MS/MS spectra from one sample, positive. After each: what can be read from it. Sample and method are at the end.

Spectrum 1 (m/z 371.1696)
167.0703, 100 [C9H11O3+]
81.0341, 35 [C5H5O+]
277.0852, 35
339.1226, 34
309.1118, 31
137.0598, 28 [C8H9O2+]
289.1423, 27
79.0549, 26 [C6H7+]
81.0706, 26 [C6H9+]
341.1389, 26
91.0539, 26 [C7H7+]
107.0495, 25 [C7H7O+]
187.0752, 24 [C12H11O2+]
307.1539, 22 [C17H23O5+]
105.0701, 22 [C8H9+]
207.1374, 22 [C13H19O2+]
175.0756, 22 [C11H11O2+]
261.0903, 21
Result: Ion formula C18H27O8+; adduct and structure open. Energy setting: 27.5.

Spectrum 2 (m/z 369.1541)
105.0702, 100 [C8H9+]
161.0960, 75 [C11H13O+]
133.1011, 74 [C10H13+]
189.0909, 33 [C12H13O2+]
81.0341, 26 [C5H5O+]
163.1116, 25 [C11H15O+]
99.0445, 17 [C5H7O2+]
109.0287, 17 [C6H5O2+]
207.1013, 17 [C12H15O3+]
179.1066, 17 [C11H15O2+]
145.1011, 15 [C11H13+]
91.0547, 15 [C7H7+]
369.1546, 14 [precursor]
119.0855, 10 [C9H11+]
93.0703, 9 [C7H9+]
143.0855, 9 [C11H11+]
133.0650, 9 [C9H9O+]
351.1432, 9
Result: Ion formula C18H25O8+; adduct and structure open. Energy setting: 27.5.

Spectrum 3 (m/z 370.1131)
162.0549, 100 [C9H8NO2+]
208.0604, 33 [C10H10NO4+]
147.0440, 31 [C9H7O2+]
190.0497, 23 [C10H8NO3+]
85.0290, 14 [C4H5O2+]
208.0960, 9
70.0659, 7 [C4H8N+]
84.0814, 5 [C5H10N+]
69.0342, 5 [C4H5O+]
97.0288, 5 [C5H5O2+]
119.0490, 4
136.0754, 4
110.0717, 3
204.0651, 3
86.0970, 3
91.0577, 3
72.0814, 3
84.0448, 3
Result: C16H20NO9+; most likely C16H19NO9 as [M+H]+. No structure assigned. Energy setting: 27.5.
Chance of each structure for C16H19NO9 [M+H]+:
  7-hydroxy-2-oxindole-3-acetic acid beta-glucoside, O=C(O)CC1C(=O)Nc2c(OC3OC(CO)C(O)C(O)C3O)cccc21, p=21%
  not listed, p=79%

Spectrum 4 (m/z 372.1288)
106.0655, 100 [C7H8N+]
110.0716, 5
152.0705, 4 [C8H10NO2+]
94.0656, 4 [C6H8N+]
85.0289, 3
70.0658, 3
170.0814, 3
107.0686, 2
72.0815, 2
79.0549, 2
210.0764, 2
120.0446, 2
134.0600, 2
Result: C16H22NO9+; most likely C16H21NO9 as [M+H]+. No structure assigned. Energy setting: 27.5.
Chance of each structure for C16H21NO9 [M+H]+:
  Nc1ccccc1COC1OC(COC(=O)CC(=O)O)C(O)C(O)C1O (in silico), p=16%
  O=C(O)CC(=O)Nc1ccccc1COC1OC(CO)C(O)C(O)C1O, p=8%
  not listed, p=76%

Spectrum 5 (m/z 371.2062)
95.0496, 100 [C6H7O+]
89.0603, 70 [C4H9O2+]
209.1536, 46 [C13H21O2+]
153.0909, 35 [C9H13O2+]
133.0860, 30 [C6H13O3+]
99.0445, 26 [C5H7O2+]
191.1433, 22 [C13H19O+]
85.0290, 14 [C4H5O2+]
353.0648, 11
133.1009, 8 [C10H13+]
69.0345, 8 [C4H5O+]
83.0496, 7 [C5H7O+]
177.1123, 7 [C8H17O4+]
173.1327, 7 [C13H17+]
135.0801, 7 [C9H11O+]
107.0857, 6 [C8H11+]
121.1014, 6 [C9H13+]
310.0469, 5
Result: C19H31O7+; most likely C19H30O7 as [M+H]+. No structure assigned. Energy setting: 27.5.

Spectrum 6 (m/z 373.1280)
151.0389, 100 [C8H7O3+]
178.0624, 48 [C10H10O3+•]
196.0729, 35 [C10H12O4+•]
343.1176, 19 [C19H19O6+]
177.0547, 18 [C10H9O3+]
135.0439, 14 [C8H7O2+]
147.0440, 12 [C9H7O2+]
153.0545, 10 [C8H9O3+]
111.0442, 9 [C6H7O2+]
91.0546, 9 [C7H7+]
71.0135, 9 [C3H3O2+]
150.0673, 9
195.0653, 9 [C10H11O4+]
161.0594, 9 [C10H9O2+]
179.0699, 8 [C10H11O3+]
95.0496, 8 [C6H7O+]
203.0700, 8 [C12H11O3+]
107.0496, 7 [C7H7O+]
Result: C20H21O7+; most likely C20H20O7 as [M+H]+. No structure assigned. Energy setting: 27.5.
Chance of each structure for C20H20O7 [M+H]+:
  COc1cc(C(=O)C(CO)Oc2ccc(C=CC=O)cc2OC)ccc1O (in silico), p=18%
  not listed, p=82%

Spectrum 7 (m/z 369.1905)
93.0704, 100 [C7H9+]
79.0549, 78 [C6H7+]
91.0547, 69 [C7H7+]
147.1167, 65 [C11H15+]
105.0702, 63 [C8H9+]
67.0550, 56 [C5H7+]
81.0705, 52 [C6H9+]
127.0390, 45 [C6H7O3+]
171.1168, 43 [C13H15+]
85.0290, 36 [C4H5O2+]
81.0341, 36 [C5H5O+]
207.1377, 36 [C13H19O2+]
95.0860, 32 [C7H11+]
119.0856, 29 [C9H11+]
109.0287, 28 [C6H5O2+]
107.0859, 27 [C8H11+]
133.1013, 25 [C10H13+]
95.0496, 24 [C6H7O+]
Result: Ion formula C19H29O7+; adduct and structure open. Energy setting: 27.5.

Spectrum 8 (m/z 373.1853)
147.1167, 100 [C11H15+]
81.0341, 94 [C5H5O+]
81.0705, 90 [C6H9+]
109.0287, 78 [C6H5O2+]
99.0445, 60 [C5H7O2+]
165.1274, 56 [C11H17O+]
105.0702, 50 [C8H9+]
119.0857, 41 [C9H11+]
67.0550, 35 [C5H7+]
91.0547, 33 [C7H7+]
373.1849, 33 [precursor]
229.1431, 33 [C12H21O4+]
123.1170, 32 [C9H15+]
121.1013, 28 [C9H13+]
79.0548, 27 [C6H7+]
355.1755, 23 [C18H27O7+]
127.0390, 23 [C6H7O3+]
93.0704, 20 [C7H9+]
Result: Ion formula probably C18H29O8+. Energy setting: 27.5.

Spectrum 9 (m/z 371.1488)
167.0703, 100 [C9H11O3+]
175.0754, 33 [C11H11O2+]
81.0705, 23 [C6H9+]
187.0751, 23 [C12H11O2+]
339.1225, 20 [C20H19O5+]
165.1275, 19 [C11H17O+]
105.0702, 16 [C8H9+]
341.1387, 15 [C20H21O5+]
191.0705, 15 [C11H11O3+]
79.0549, 15 [C6H7+]
147.1166, 15 [C11H15+]
307.0974, 15 [C19H15O4+]
95.0860, 13 [C7H11+]
309.1118, 13 [C19H17O4+]
121.1014, 13 [C9H13+]
91.0542, 13 [C7H7+]
67.0549, 12 [C5H7+]
119.0857, 12 [C9H11+]
Result: Ion formula C21H23O6+; adduct and structure open. Energy setting: 27.5.

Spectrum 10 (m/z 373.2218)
137.0960, 100 [C9H13O+]
83.0497, 68 [C5H7O+]
193.1586, 57 [C13H21O+]
109.1015, 42 [C8H13+]
85.0290, 36 [C4H5O2+]
67.0550, 25 [C5H7+]
81.0706, 23 [C6H9+]
55.0551, 19 [C4H7+]
69.0342, 17 [C4H5O+]
95.0497, 16 [C6H7O+]
95.0861, 14 [C7H11+]
155.1064, 14 [C9H15O2+]
70.0926, 11
109.0651, 10 [C7H9O+]
69.0706, 10 [C5H9+]
107.0855, 10 [C8H11+]
135.1171, 10 [C10H15+]
119.0861, 10 [C9H11+]
Result: C19H33O7+; most likely C19H32O7 as [M+H]+. No structure assigned. Likely class: Fatty Acyls. Energy setting: 27.5.

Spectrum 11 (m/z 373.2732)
81.0705, 100 [C6H9+]
109.0650, 45 [C7H9O+]
355.2628, 43
373.2745, 31 [precursor]
88.0220, 29
67.0549, 29 [C5H7+]
105.0702, 29 [C8H9+]
79.0549, 27 [C6H7+]
72.0451, 21
119.0857, 20 [C9H11+]
95.0862, 19 [C7H11+]
91.0546, 19 [C7H7+]
69.0705, 17 [C5H9+]
55.0550, 17 [C4H7+]
93.0705, 16 [C7H9+]
107.0858, 16 [C8H11+]
117.0701, 15 [C9H9+]
129.0700, 14 [C10H9+]
Result: Ion formula C24H37O3+; adduct and structure open. Energy setting: 27.5.

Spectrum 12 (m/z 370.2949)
275.2002, 100 [C18H27O2+]
81.0705, 83 [C6H9+]
91.0546, 51 [C7H7+]
321.2427, 42 [C20H33O3+]
67.0549, 37 [C5H7+]
109.0651, 36 [C7H9O+]
79.0548, 27 [C6H7+]
93.0703, 24 [C7H9+]
95.0858, 22 [C7H11+]
105.0703, 20 [C8H9+]
119.0856, 19 [C9H11+]
71.0498, 19 [C4H7O+]
55.0550, 17 [C4H7+]
107.0856, 16 [C8H11+]
69.0707, 15 [C5H9+]
121.1016, 15 [C9H13+]
147.1165, 15 [C11H15+]
133.1013, 15 [C10H13+]
Result: Ion formula C21H40NO4+; adduct and structure open. Energy setting: 27.5.

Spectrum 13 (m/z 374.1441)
194.0811, 100 [C10H12NO3+]
148.0755, 43 [C9H10NO+]
72.0815, 34 [C4H10N+]
286.2010, 24
134.0599, 19 [C8H8NO+]
166.0858, 16 [C9H12NO2+]
357.2741, 14
84.0814, 12 [C5H10N+]
86.0969, 10 [C5H12N+]
70.0658, 8 [C4H8N+]
224.2002, 8
303.2273, 8
85.0290, 7 [C4H5O2+]
176.0707, 6 [C10H10NO2+]
106.0655, 6 [C7H8N+]
212.0916, 6 [C10H14NO4+]
226.1800, 6
129.1026, 5
Result: C16H24NO9+; most likely C16H23NO9 as [M+H]+. No structure assigned. Energy setting: 27.5.

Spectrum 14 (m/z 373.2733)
355.2635, 100 [C24H35O2+]
81.0705, 64 [C6H9+]
67.0551, 54 [C5H7+]
91.0547, 46 [C7H7+]
105.0702, 40 [C8H9+]
95.0862, 40 [C7H11+]
79.0550, 39 [C6H7+]
93.0704, 37 [C7H9+]
119.0855, 37 [C9H11+]
55.0551, 36 [C4H7+]
373.2710, 36 [precursor]
131.0854, 30 [C10H11+]
133.1014, 29 [C10H13+]
107.0856, 28 [C8H11+]
145.1011, 27 [C11H13+]
149.0960, 24 [C10H13O+]
157.1008, 23 [C12H13+]
143.0851, 23 [C11H11+]
Result: Ion formula C24H37O3+; adduct and structure open. Energy setting: 27.5.

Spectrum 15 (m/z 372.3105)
277.2166, 100 [C18H29O2+]
55.0550, 36 [C4H7+]
83.0861, 30 [C6H11+]
67.0549, 29 [C5H7+]
81.0705, 27 [C6H9+]
113.0963, 23 [C7H13O+]
111.0810, 23 [C7H11O+]
107.0861, 22 [C8H11+]
91.0548, 22 [C7H7+]
95.0860, 20 [C7H11+]
165.1277, 19 [C11H17O+]
93.0705, 18 [C7H9+]
323.2574, 17
109.1016, 16 [C8H13+]
55.0186, 15 [C3H3O+]
85.1017, 12 [C6H13+]
57.0706, 12 [C4H9+]
121.1018, 11 [C9H13+]
Result: Ion formula C21H42NO4+; adduct and structure open. Energy setting: 27.5.

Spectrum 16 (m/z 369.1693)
137.0596, 100 [C8H9O2+]
161.0597, 52 [C10H9O2+]
187.0752, 14 [C12H11O2+]
351.1592, 13 [C22H23O4+]
337.1066, 13
133.0648, 12 [C9H9O+]
122.0364, 11 [C7H6O2+•]
175.0752, 7 [C11H11O2+]
105.0703, 7 [C8H9+]
91.0546, 6 [C7H7+]
131.0492, 5 [C9H7O+]
151.0753, 5 [C9H11O2+]
163.0751, 5 [C10H11O2+]
189.0907, 5 [C12H13O2+]
94.0419, 4
199.0756, 4 [C13H11O2+]
159.0807, 4
70.0659, 3
Result: Ion formula C22H25O5+; adduct and structure open. Energy setting: 27.5.

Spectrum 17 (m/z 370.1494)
147.0439, 100 [C9H7O2+]
119.0492, 13 [C8H7O+]
208.0966, 11 [C11H14NO3+]
370.1487, 3 [precursor]
148.0473, 2
91.0546, 2
Result: C17H24NO8+; most likely C17H23NO8 as [M+H]+. No structure assigned. Energy setting: 27.5.
Chance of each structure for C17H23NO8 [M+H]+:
  O=C(C=Cc1ccc(O)cc1)NCCOC1OC(CO)C(O)C(O)C1O (in silico), p=11%
  O=C(C=Cc1ccc(OC2OC(CO)C(O)C(O)C2O)cc1)NCCO (in silico), p=8%
  not listed, p=81%

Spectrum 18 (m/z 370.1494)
147.0439, 100 [C9H7O2+]
208.0967, 29 [C11H14NO3+]
119.0493, 11 [C8H7O+]
91.0544, 3
148.0474, 3
Result: Ion formula C17H24NO8+; adduct and structure open. Energy setting: 27.5.

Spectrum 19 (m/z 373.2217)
175.1481, 100 [C13H19+]
133.1012, 71 [C10H13+]
119.0857, 57 [C9H11+]
95.0860, 19 [C7H11+]
107.0858, 15 [C8H11+]
85.0291, 15 [C4H5O2+]
105.0702, 15 [C8H9+]
135.1168, 14 [C10H15+]
81.0705, 14 [C6H9+]
193.1586, 10 [C13H21O+]
93.0704, 10 [C7H9+]
91.0546, 9 [C7H7+]
109.1012, 7 [C8H13+]
67.0549, 7
147.1169, 6 [C11H15+]
121.1012, 6 [C9H13+]
313.1180, 6
69.0706, 5
Result: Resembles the [M+H]+ spectrum of Linarionoside B (CC1=C(CCC(C)OC2OC(CO)C(O)C(O)C2O)C(C)(C)CC(O)C1, m/z 375.2377); the precursor differs by -H2. (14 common, 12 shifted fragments) That gives C19H32O7 ([M+H]+). Treat the relationship as a lead only. Energy setting: 27.5.

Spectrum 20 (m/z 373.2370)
355.2266, 100 [C23H31O3+]
81.0705, 98 [C6H9+]
93.0704, 86 [C7H9+]
105.0702, 79 [C8H9+]
91.0547, 75 [C7H7+]
337.2158, 75
67.0550, 66 [C5H7+]
79.0549, 64 [C6H7+]
107.0859, 63 [C8H11+]
97.0112, 54
125.0598, 54 [C7H9O2+]
153.0546, 53 [C8H9O3+]
119.0858, 52 [C9H11+]
133.1012, 49 [C10H13+]
252.1406, 47
147.1167, 47 [C11H15+]
95.0860, 47 [C7H11+]
270.1470, 46
Result: Ion formula C23H33O4+; adduct and structure open. Energy setting: 27.5.

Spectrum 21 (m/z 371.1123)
341.1019, 100 [C19H17O6+]
167.0703, 95 [C9H11O3+]
323.0911, 89 [C19H15O5+]
293.0806, 61 [C18H13O4+]
322.0835, 44 [C19H14O5+•]
55.0187, 38 [C3H3O+]
95.0859, 37 [C7H11+]
175.0753, 36 [C11H11O2+]
263.0701, 35 [C17H11O3+]
137.0601, 31 [C8H9O2+]
67.0551, 30 [C5H7+]
81.0705, 30 [C6H9+]
265.0858, 30 [C17H13O3+]
353.1003, 30
295.0965, 30 [C18H15O4+]
111.0442, 27 [C6H7O2+]
187.0753, 27 [C12H11O2+]
313.1075, 26 [C18H17O5+]
Result: Ion formula C20H19O7+; adduct and structure open. Energy setting: 27.5.

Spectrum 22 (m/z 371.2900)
133.0607, 100 [C4H9N2O3+]
87.0558, 79 [C3H7N2O+]
88.0398, 60 [C3H6NO2+]
354.2634, 48
57.0706, 29 [C4H9+]
74.0243, 25 [C2H4NO2+]
71.0862, 23 [C5H11+]
239.2368, 20
95.0860, 19 [C7H11+]
81.0704, 14 [C6H9+]
116.0345, 13 [C4H6NO3+]
256.2632, 13 [C16H34NO+]
85.1019, 12 [C6H13+]
109.1014, 11 [C8H13+]
83.0860, 9 [C6H11+]
67.0549, 9 [C5H7+]
69.0705, 7 [C5H9+]
70.0294, 6 [C3H4NO+]
Result: [M+H]+ of C20H38N2O4; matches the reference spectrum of CCCCCCCCCCCCCCCC(=O)NC(CC(N)=O)C(=O)O. Chain isomers are possible. Energy setting: 27.5.

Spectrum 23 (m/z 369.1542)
105.0702, 100 [C8H9+]
161.0960, 75 [C11H13O+]
133.1012, 73 [C10H13+]
189.0909, 30 [C12H13O2+]
81.0341, 25 [C5H5O+]
163.1117, 22 [C11H15O+]
99.0445, 17 [C5H7O2+]
207.1017, 15 [C12H15O3+]
109.0287, 14 [C6H5O2+]
179.1065, 14 [C11H15O2+]
91.0547, 13 [C7H7+]
145.1011, 13 [C11H13+]
369.1547, 13 [precursor]
119.0857, 9 [C9H11+]
69.0342, 8 [C4H5O+]
351.1441, 7 [C18H23O7+]
71.0499, 7 [C4H7O+]
93.0704, 7 [C7H9+]
Result: Ion formula C18H25O8+; adduct and structure open. Energy setting: 27.5.

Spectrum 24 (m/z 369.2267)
137.0596, 100 [C8H9O2+]
277.1796, 55 [C17H25O3+]
81.0704, 26 [C6H9+]
295.1902, 18 [C17H27O4+]
111.0443, 17 [C6H7O2+]
249.1845, 12 [C16H25O2+]
109.0651, 11 [C7H9O+]
231.1740, 9 [C16H23O+]
351.2166, 8 [C20H31O5+]
125.0598, 7 [C7H9O2+]
79.0548, 7 [C6H7+]
161.0959, 6 [C11H13O+]
203.1796, 6 [C15H23+]
95.0860, 6 [C7H11+]
67.0549, 6 [C5H7+]
147.1166, 6 [C11H15+]
55.0186, 6 [C3H3O+]
119.0857, 6 [C9H11+]
Result: Ion formula C20H33O6+; adduct and structure open. Energy setting: 27.5.

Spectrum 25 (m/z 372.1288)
106.0654, 100 [C7H8N+]
107.0688, 2
Result: C16H22NO9+; most likely C16H21NO9 as [M+H]+. No structure assigned. Energy setting: 27.5.
Chance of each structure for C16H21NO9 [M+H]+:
  Nc1ccccc1COC1OC(COC(=O)CC(=O)O)C(O)C(O)C1O (in silico), p=16%
  O=C(O)CC(=O)Nc1ccccc1COC1OC(CO)C(O)C(O)C1O, p=8%
  not listed, p=76%

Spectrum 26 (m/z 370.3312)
86.0970, 100 [C5H12N+]
91.0547, 99 [C7H7+]
132.1020, 59 [C6H14NO2+]
108.0812, 10 [C7H10N+]
57.0707, 8 [C4H9+]
81.0704, 7 [C6H9+]
95.0860, 6 [C7H11+]
69.0707, 4
71.0861, 3
83.0859, 3
109.1018, 3
55.0550, 3
97.1017, 2
67.0549, 2
85.1017, 2
92.0582, 2
106.0657, 2
Result: C22H44NO3+; most likely C22H43NO3 as [M+H]+. No structure assigned. Likely class: Carboxylic acids and derivatives. Energy setting: 27.5.
Chance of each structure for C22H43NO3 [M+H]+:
  Leu-C16:0, CCCCCCCCCCCCCCCC(=O)NC(CC(C)C)C(=O)O, p=30%
  N-Palmitoyl isoleucine, CCCCCCCCCCCCCCCC(=O)NC(C(=O)O)C(C)CC, p=9%
  not listed, p=61%

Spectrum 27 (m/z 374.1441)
194.0811, 100 [C10H12NO3+]
148.0755, 43 [C9H10NO+]
72.0815, 34 [C4H10N+]
286.2010, 24
134.0599, 19 [C8H8NO+]
166.0858, 16 [C9H12NO2+]
357.2741, 14
84.0814, 12 [C5H10N+]
86.0969, 10 [C5H12N+]
70.0658, 8 [C4H8N+]
224.2002, 8
303.2273, 8
85.0290, 7 [C4H5O2+]
176.0707, 6 [C10H10NO2+]
106.0655, 6 [C7H8N+]
212.0916, 6 [C10H14NO4+]
226.1800, 6
129.1026, 5
Result: C16H24NO9+; most likely C16H23NO9 as [M+H]+. No structure assigned. Energy setting: 27.5.

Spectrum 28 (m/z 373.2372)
81.0705, 100 [C6H9+]
95.0860, 68 [C7H11+]
93.0704, 67 [C7H9+]
67.0550, 66 [C5H7+]
355.2263, 62
109.1015, 62 [C8H13+]
121.1013, 54 [C9H13+]
337.2165, 48 [C23H29O2+]
79.0549, 47 [C6H7+]
107.0859, 47 [C8H11+]
105.0703, 42 [C8H9+]
153.0545, 40 [C8H9O3+]
125.0599, 37 [C7H9O2+]
205.1952, 36 [C15H25+]
123.1169, 33 [C9H15+]
119.0858, 33 [C9H11+]
135.1167, 33 [C10H15+]
91.0546, 31 [C7H7+]
Result: Ion formula C23H33O4+; adduct and structure open. Energy setting: 27.5.

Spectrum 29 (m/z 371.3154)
69.0706, 100 [C5H9+]
81.0705, 98 [C6H9+]
95.0860, 82 [C7H11+]
67.0551, 76 [C5H7+]
83.0861, 75 [C6H11+]
121.1011, 71 [C9H13+]
261.2577, 66 [C19H33+]
55.0551, 66 [C4H7+]
279.2682, 65 [C19H35O+]
135.1167, 63 [C10H15+]
93.0702, 57 [C7H9+]
107.0861, 55 [C8H11+]
353.3054, 54 [C22H41O3+]
109.1013, 53 [C8H13+]
97.1018, 50 [C7H13+]
57.0706, 49 [C4H9+]
79.0548, 48 [C6H7+]
149.1326, 34 [C11H17+]
Result: C22H43O4+; most likely C22H42O4 as [M+H]+. No structure assigned. Energy setting: 27.5.

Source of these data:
Organism listed for the study: Passiflora edulis
Mass spectrometer: Q Exactive
Project: Reference metabolome of Passiflora edulis, several tissues, redundant spectra removed
